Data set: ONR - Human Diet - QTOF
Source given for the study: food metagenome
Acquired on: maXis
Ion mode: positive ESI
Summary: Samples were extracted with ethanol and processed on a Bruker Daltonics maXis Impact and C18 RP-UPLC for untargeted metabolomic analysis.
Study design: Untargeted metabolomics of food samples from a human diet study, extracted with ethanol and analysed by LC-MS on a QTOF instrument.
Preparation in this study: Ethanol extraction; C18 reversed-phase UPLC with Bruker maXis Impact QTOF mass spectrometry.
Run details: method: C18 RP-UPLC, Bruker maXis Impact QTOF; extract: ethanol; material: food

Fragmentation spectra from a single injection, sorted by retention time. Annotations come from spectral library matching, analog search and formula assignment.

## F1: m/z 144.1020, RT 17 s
short (below 5%) | 67.0418	72.0812 [C4H10N+ (loss of C3H4O2)]	83.0681	98.0963 [C6H12N+ (loss of CH2O2)]	101.0792
medium (5-20%) | 84.0449 [C4H6NO+ (loss of C3H8O)]	84.0816 [C5H10N+ (loss of C2H4O2)]	102.0553 [C4H8NO2+ (loss of C3H6)]
tall (above 20% of base peak) | 82.0658 [C5H8N+ (loss of C2H6O2)]	100.0760 [C5H10NO+ (loss of C2H4O)]	144.1020 [C7H14NO2+ (precursor)]
Result: The ion is C7H14NO2+. Estimated probability 1.00.

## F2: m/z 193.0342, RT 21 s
short (below 5%) | 112.0130	140.0063
medium (5-20%) | 87.0087 [C3H3O3+ (loss of C3H6O4)]	115.0036 [C4H3O4+ (loss of C2H6O3)]
tall (above 20% of base peak) | 68.9978 [C3HO2+ (loss of C3H8O5)]	111.0077 [C5H3O3+ (loss of CH6O4)]	129.0188 [C5H5O4+ (loss of CH2O2 + H2O)]	139.0028
Result: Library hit: Citric acid; C6H8O7; [M+H]+; O=C(O)CC(O)(CC(=O)O)C(=O)O.

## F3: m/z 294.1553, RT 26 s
medium (5-20%) | 86.0970 [C5H12N+]	87.0337	98.9771	110.0126	127.0405	128.0241	128.9819 [C4HO5+ (loss of C8H23NO2)]	143.0570	194.1193	201.1009	210.1125 [C11H16NO3+ (loss of CH8O4)]	259.1349
tall (above 20% of base peak) | 97.0291 [C5H5O2+ (loss of C7H19NO5)]	119.0189	128.1064 [C7H14NO+ (loss of C5H10O6)]	161.0683	212.1275	230.1391 [C11H20NO4+ (loss of CH2O2 + H2O)]	231.1410	247.1079	258.1343 [C12H20NO5+ (loss of 2 H2O)]	276.1425
Result: The ion is C12H24NO7+. Estimated probability 0.98.
